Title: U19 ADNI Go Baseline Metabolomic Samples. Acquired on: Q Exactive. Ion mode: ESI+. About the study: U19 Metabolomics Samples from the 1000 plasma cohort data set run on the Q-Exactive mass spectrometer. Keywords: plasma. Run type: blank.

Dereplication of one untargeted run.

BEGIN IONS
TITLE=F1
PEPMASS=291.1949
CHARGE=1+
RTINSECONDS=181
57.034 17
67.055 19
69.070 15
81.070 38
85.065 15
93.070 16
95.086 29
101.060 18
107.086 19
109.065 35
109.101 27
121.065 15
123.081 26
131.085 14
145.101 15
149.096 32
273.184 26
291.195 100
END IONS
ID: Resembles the [M+H-H2O]+ spectrum of FA 18:3;O2 (m/z 293.2111); the precursor differs by -H2. Ion formula C18H27O3+. The link is tentative.
Assigned peaks: 57.034 = C3H5O+; 67.055 = C5H7+; 69.070 = C5H9+; 81.070 = C6H9+; 85.065 = C5H9O+; 93.070 = C7H9+; 95.086 = C7H11+; 107.086 = C8H11+; 109.065 = C7H9O+; 109.101 = C8H13+; 121.065 = C8H9O+; 123.081 = C8H11O+; 131.085 = C10H11+; 145.101 = C11H13+; 149.096 = C10H13O+; 291.195 = precursor

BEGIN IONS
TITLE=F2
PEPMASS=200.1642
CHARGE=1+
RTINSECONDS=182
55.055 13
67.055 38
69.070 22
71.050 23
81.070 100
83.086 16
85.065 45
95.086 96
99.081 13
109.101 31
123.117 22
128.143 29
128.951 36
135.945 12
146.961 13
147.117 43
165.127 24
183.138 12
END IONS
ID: Composition C11H22NO2+; not identified further. Confidence 0.96.
Assigned peaks: 55.055 = C4H7+; 67.055 = C5H7+; 69.070 = C5H9+; 71.050 = C4H7O+; 81.070 = C6H9+; 83.086 = C6H11+; 85.065 = C5H9O+; 95.086 = C7H11+; 99.081 = C6H11O+; 109.101 = C8H13+ loss of C3H9NO2; 147.117 = C11H15+ loss of 2 H2O + NH3; 165.127 = C11H17O+ loss of H2O + NH3; 183.138 = C11H19O2+ loss of NH3

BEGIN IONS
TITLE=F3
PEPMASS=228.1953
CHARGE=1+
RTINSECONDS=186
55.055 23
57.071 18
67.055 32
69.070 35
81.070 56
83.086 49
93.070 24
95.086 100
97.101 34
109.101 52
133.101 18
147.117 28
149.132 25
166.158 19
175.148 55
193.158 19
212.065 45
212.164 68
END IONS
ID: Composition C13H26NO2+; not identified further. Class: Fatty Acyls. Confidence 1.00.
Assigned peaks: 55.055 = C4H7+; 57.071 = C4H9+; 67.055 = C5H7+; 69.070 = C5H9+; 81.070 = C6H9+; 83.086 = C6H11+; 93.070 = C7H9+; 95.086 = C7H11+; 97.101 = C7H13+; 109.101 = C8H13+; 133.101 = C10H13+ loss of C3H13NO2; 147.117 = C11H15+ loss of C2H11NO2; 149.132 = C11H17+ loss of C2H9NO2; 166.158 = C11H20N+ loss of C2H6O2; 175.148 = C13H19+ loss of 2 H2O + NH3; 193.158 = C13H21O+ loss of H2O + NH3; 212.164 = C12H22NO2+ loss of CH4

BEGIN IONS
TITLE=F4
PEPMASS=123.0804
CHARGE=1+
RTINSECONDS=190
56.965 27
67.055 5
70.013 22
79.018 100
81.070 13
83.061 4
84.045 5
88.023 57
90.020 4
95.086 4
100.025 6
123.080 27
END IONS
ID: C8H11O+; most likely C8H10O as [M+H]+. No structure assigned. Confidence 0.99.
Assigned peaks: 67.055 = C5H7+ loss of C3H4O; 79.018 = C5H3O+ loss of C3H8; 81.070 = C6H9+ loss of C2H2O; 123.080 = precursor

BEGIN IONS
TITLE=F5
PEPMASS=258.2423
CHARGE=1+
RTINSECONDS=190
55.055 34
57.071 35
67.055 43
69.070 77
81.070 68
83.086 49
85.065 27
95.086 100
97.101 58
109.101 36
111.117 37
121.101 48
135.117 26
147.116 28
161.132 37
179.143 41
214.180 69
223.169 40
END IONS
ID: Composition C15H32NO2+; not identified further. Confidence 1.00.
Assigned peaks: 55.055 = C4H7+; 57.071 = C4H9+; 67.055 = C5H7+; 69.070 = C5H9+; 81.070 = C6H9+; 83.086 = C6H11+; 85.065 = C5H9O+; 95.086 = C7H11+; 97.101 = C7H13+; 109.101 = C8H13+; 111.117 = C8H15+; 214.180 = C12H24NO2+ loss of C3H8

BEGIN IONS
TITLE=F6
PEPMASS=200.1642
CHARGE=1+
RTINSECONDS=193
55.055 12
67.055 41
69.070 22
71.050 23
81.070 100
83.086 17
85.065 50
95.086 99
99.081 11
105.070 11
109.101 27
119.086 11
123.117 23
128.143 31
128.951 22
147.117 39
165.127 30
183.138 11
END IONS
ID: Composition C11H22NO2+; not identified further. Confidence 0.96.
Assigned peaks: 55.055 = C4H7+; 67.055 = C5H7+; 69.070 = C5H9+; 71.050 = C4H7O+; 81.070 = C6H9+; 83.086 = C6H11+; 85.065 = C5H9O+; 95.086 = C7H11+; 99.081 = C6H11O+; 105.070 = C8H9+ loss of C3H13NO2; 109.101 = C8H13+ loss of C3H9NO2; 119.086 = C9H11+ loss of C2H11NO2; 147.117 = C11H15+ loss of 2 H2O + NH3; 165.127 = C11H17O+ loss of H2O + NH3; 183.138 = C11H19O2+ loss of NH3

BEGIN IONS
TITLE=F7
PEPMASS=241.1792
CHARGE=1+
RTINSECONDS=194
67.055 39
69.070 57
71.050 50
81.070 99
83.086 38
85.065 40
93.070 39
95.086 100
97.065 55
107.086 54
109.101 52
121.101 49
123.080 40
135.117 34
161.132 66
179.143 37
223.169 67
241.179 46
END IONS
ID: Composition C14H25O3+; not identified further. Confidence 0.98.
Assigned peaks: 67.055 = C5H7+; 69.070 = C5H9+; 71.050 = C4H7O+; 81.070 = C6H9+; 83.086 = C6H11+; 85.065 = C5H9O+; 93.070 = C7H9+; 95.086 = C7H11+; 97.065 = C6H9O+; 107.086 = C8H11+; 109.101 = C8H13+; 123.080 = C8H11O+; 161.132 = C12H17+ loss of C2H8O3; 179.143 = C12H19O+ loss of C2H6O2; 223.169 = C14H23O2+ loss of H2O; 241.179 = precursor

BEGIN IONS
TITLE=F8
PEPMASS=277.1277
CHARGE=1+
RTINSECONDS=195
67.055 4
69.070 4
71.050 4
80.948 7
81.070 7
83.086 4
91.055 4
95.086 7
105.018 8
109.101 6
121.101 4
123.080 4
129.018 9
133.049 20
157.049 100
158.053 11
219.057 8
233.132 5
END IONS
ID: [M+H]+ of C12H20O7: Triethyl citrate, CCOC(=O)CC(O)(CC(=O)OCC)C(=O)OCC. Class: Carboxylic acids and derivatives. Confidence 0.90.
Structure candidates for C12H20O7 [M+H]+, most likely first: 0.90 Triethyl citrate, CCOC(=O)CC(O)(CC(=O)OCC)C(=O)OCC; 0.10 something else
Assigned peaks: 81.070 = C6H9+; 83.086 = C6H11+; 95.086 = C7H11+; 105.018 = C3H5O4+; 109.101 = C8H13+; 123.080 = C8H11O+; 129.018 = C5H5O4+; 133.049 = C5H9O4+; 157.049 = C7H9O4+

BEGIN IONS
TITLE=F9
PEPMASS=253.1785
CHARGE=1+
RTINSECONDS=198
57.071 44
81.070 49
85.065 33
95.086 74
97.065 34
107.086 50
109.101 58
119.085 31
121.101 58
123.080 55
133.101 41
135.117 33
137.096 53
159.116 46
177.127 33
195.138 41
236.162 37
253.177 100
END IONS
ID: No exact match. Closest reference: b-Caryophyllene oxide, C=C1CCC2OC2(C)CCC2C1CC2(C)C ([M+H]+ 221.1900), shifted by +31.9898 (+O2). Formula C15H24O3, [M+H]+. The scaffold is a hypothesis.
Assigned peaks: 57.071 = C4H9+; 81.070 = C6H9+; 85.065 = C5H9O+; 95.086 = C7H11+; 97.065 = C6H9O+; 107.086 = C8H11+; 109.101 = C8H13+; 119.085 = C9H11+; 123.080 = C8H11O+; 133.101 = C10H13+; 137.096 = C9H13O+; 159.116 = C12H15+ loss of C3H10O3; 195.138 = C12H19O2+ loss of C3H6O; 253.177 = precursor

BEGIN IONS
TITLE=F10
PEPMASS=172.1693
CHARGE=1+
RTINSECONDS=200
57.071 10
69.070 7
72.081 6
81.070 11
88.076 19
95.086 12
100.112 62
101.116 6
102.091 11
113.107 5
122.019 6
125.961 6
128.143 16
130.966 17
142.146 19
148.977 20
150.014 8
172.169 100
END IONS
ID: C10H22NO+; most likely C10H21NO as [M+H]+. No structure assigned. Confidence 0.93.
Structure candidates for C10H21NO [M+H]+, most likely first: 0.08 N,N-Dimethyloctanamide, CCCCCCCC(=O)N(C)C; 0.05 N-pentylpentanamide, CCCCCNC(=O)CCCC; 0.05 Decanamide, CCCCCCCCCC(N)=O; 0.82 something else
Assigned peaks: 57.071 = C4H9+; 69.070 = C5H9+; 72.081 = C4H10N+; 81.070 = C6H9+ loss of C4H13NO; 88.076 = C4H10NO+ loss of C6H12; 95.086 = C7H11+ loss of C3H11NO; 100.112 = C6H14N+ loss of C4H8O; 102.091 = C5H12NO+ loss of C5H10; 128.143 = C8H18N+ loss of C2H4O; 172.169 = precursor

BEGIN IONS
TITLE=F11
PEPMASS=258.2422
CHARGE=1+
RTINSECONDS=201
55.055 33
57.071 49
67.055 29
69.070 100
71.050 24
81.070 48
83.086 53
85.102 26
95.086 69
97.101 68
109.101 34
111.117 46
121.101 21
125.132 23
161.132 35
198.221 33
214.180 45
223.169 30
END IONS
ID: Composition C15H32NO2+; not identified further. Confidence 1.00.
Assigned peaks: 55.055 = C4H7+; 57.071 = C4H9+; 67.055 = C5H7+; 69.070 = C5H9+; 71.050 = C4H7O+; 81.070 = C6H9+; 83.086 = C6H11+; 85.102 = C6H13+; 95.086 = C7H11+; 97.101 = C7H13+; 109.101 = C8H13+; 111.117 = C8H15+; 125.132 = C9H17+; 198.221 = C13H28N+ loss of C2H4O2; 214.180 = C12H24NO2+ loss of C3H8

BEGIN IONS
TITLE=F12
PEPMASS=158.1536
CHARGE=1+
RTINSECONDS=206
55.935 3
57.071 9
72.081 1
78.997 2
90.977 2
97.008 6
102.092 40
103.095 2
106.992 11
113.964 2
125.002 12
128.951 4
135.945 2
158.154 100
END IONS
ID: Composition C9H20NO+; not identified further. Confidence 1.00.
Assigned peaks: 57.071 = C4H9+; 102.092 = C5H12NO+ loss of C4H8; 158.154 = precursor

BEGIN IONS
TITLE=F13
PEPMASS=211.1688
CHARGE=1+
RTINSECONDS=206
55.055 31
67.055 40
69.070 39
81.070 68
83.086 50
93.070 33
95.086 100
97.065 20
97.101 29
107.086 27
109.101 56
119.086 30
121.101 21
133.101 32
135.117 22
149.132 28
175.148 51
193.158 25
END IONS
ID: Composition C13H23O2+; not identified further. Confidence 1.00.
Assigned peaks: 55.055 = C4H7+; 67.055 = C5H7+; 69.070 = C5H9+; 81.070 = C6H9+; 83.086 = C6H11+; 93.070 = C7H9+; 95.086 = C7H11+; 97.065 = C6H9O+; 97.101 = C7H13+; 107.086 = C8H11+; 109.101 = C8H13+; 133.101 = C10H13+ loss of C3H10O2; 149.132 = C11H17+ loss of C2H6O2; 175.148 = C13H19+ loss of 2 H2O; 193.158 = C13H21O+ loss of H2O

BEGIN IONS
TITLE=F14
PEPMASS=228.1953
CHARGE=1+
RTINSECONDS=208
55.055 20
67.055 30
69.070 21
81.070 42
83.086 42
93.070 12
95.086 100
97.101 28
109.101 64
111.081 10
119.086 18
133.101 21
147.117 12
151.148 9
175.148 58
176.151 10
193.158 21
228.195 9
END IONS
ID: Composition C13H26NO2+; not identified further. Class: Fatty Acyls. Confidence 1.00.
Assigned peaks: 55.055 = C4H7+; 67.055 = C5H7+; 69.070 = C5H9+; 81.070 = C6H9+; 83.086 = C6H11+; 93.070 = C7H9+; 95.086 = C7H11+; 97.101 = C7H13+; 109.101 = C8H13+; 111.081 = C7H11O+; 119.086 = C9H11+; 133.101 = C10H13+ loss of C3H13NO2; 147.117 = C11H15+ loss of C2H11NO2; 151.148 = C11H19+ loss of C2H7NO2; 175.148 = C13H19+ loss of 2 H2O + NH3; 193.158 = C13H21O+ loss of H2O + NH3; 228.195 = precursor

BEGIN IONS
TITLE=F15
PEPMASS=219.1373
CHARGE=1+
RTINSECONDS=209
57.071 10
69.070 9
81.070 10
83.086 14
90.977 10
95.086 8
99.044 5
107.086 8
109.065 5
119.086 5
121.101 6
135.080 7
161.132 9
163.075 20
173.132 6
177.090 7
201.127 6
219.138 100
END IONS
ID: Composition C14H19O2+; not identified further. Confidence 0.99.
Assigned peaks: 57.071 = C4H9+; 69.070 = C5H9+; 81.070 = C6H9+; 83.086 = C6H11+; 95.086 = C7H11+; 99.044 = C5H7O2+; 107.086 = C8H11+; 109.065 = C7H9O+; 119.086 = C9H11+; 135.080 = C9H11O+ loss of C5H8O; 161.132 = C12H17+ loss of C2H2O2; 163.075 = C10H11O2+ loss of C4H8; 173.132 = C13H17+ loss of CH2O2; 177.090 = C11H13O2+ loss of C3H6; 201.127 = C14H17O+ loss of H2O; 219.138 = precursor

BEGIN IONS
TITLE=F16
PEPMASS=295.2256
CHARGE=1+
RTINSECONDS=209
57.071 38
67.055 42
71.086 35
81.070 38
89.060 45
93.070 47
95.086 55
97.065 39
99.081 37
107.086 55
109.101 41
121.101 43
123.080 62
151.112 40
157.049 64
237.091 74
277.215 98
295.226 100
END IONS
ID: C18H31O3+; most likely C18H30O3 as [M+H]+. No structure assigned. Confidence 0.92.
Assigned peaks: 57.071 = C4H9+; 67.055 = C5H7+; 71.086 = C5H11+; 81.070 = C6H9+; 93.070 = C7H9+; 95.086 = C7H11+; 97.065 = C6H9O+; 99.081 = C6H11O+; 107.086 = C8H11+; 109.101 = C8H13+; 123.080 = C8H11O+; 151.112 = C10H15O+; 277.215 = C18H29O2+ loss of H2O; 295.226 = precursor

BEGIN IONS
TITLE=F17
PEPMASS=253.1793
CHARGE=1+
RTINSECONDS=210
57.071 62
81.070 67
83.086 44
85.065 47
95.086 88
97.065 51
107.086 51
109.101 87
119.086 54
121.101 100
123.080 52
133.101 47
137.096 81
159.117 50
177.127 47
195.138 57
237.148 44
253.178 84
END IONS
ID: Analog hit: b-Caryophyllene oxide | C=C1CCC2OC2(C)CCC2C1CC2(C)C | [M+H]+ | delta +31.9898 | +O2. So [M+H]+ of C15H24O3. Treat the relationship as a lead only.
Assigned peaks: 57.071 = C4H9+; 81.070 = C6H9+; 83.086 = C6H11+; 85.065 = C5H9O+; 95.086 = C7H11+; 97.065 = C6H9O+; 107.086 = C8H11+; 109.101 = C8H13+; 119.086 = C9H11+; 123.080 = C8H11O+; 133.101 = C10H13+; 137.096 = C9H13O+; 159.117 = C12H15+ loss of C3H10O3; 195.138 = C12H19O2+ loss of C3H6O; 253.178 = precursor

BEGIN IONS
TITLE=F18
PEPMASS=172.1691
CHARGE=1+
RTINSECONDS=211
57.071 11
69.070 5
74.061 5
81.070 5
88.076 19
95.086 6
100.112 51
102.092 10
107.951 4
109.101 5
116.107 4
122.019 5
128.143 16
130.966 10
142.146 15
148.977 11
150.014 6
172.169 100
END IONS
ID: C10H22NO+; most likely C10H21NO as [M+H]+. No structure assigned. Confidence 0.94.
Structure candidates for C10H21NO [M+H]+, most likely first: 0.08 N,N-Dimethyloctanamide, CCCCCCCC(=O)N(C)C; 0.05 N-pentylpentanamide, CCCCCNC(=O)CCCC; 0.05 Decanamide, CCCCCCCCCC(N)=O; 0.82 something else
Assigned peaks: 57.071 = C4H9+; 69.070 = C5H9+; 74.061 = C3H8NO+ loss of C7H14; 81.070 = C6H9+ loss of C4H13NO; 88.076 = C4H10NO+ loss of C6H12; 95.086 = C7H11+ loss of C3H11NO; 100.112 = C6H14N+ loss of C4H8O; 102.092 = C5H12NO+ loss of C5H10; 109.101 = C8H13+ loss of C2H9NO; 116.107 = C6H14NO+ loss of C4H8; 128.143 = C8H18N+ loss of C2H4O; 172.169 = precursor

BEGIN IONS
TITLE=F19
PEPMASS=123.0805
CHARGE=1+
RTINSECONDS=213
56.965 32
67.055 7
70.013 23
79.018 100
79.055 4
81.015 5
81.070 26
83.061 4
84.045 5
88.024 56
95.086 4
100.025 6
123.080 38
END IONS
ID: C8H11O+; most likely C8H10O as [M+H]+. No structure assigned. Confidence 0.99.
Assigned peaks: 67.055 = C5H7+ loss of C3H4O; 79.018 = C5H3O+ loss of C3H8; 81.070 = C6H9+ loss of C2H2O; 123.080 = precursor

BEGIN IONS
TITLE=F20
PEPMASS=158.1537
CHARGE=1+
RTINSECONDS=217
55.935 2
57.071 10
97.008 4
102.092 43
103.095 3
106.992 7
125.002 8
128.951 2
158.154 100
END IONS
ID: Composition C9H20NO+; not identified further. Confidence 1.00.
Assigned peaks: 57.071 = C4H9+; 102.092 = C5H12NO+ loss of C4H8; 158.154 = precursor
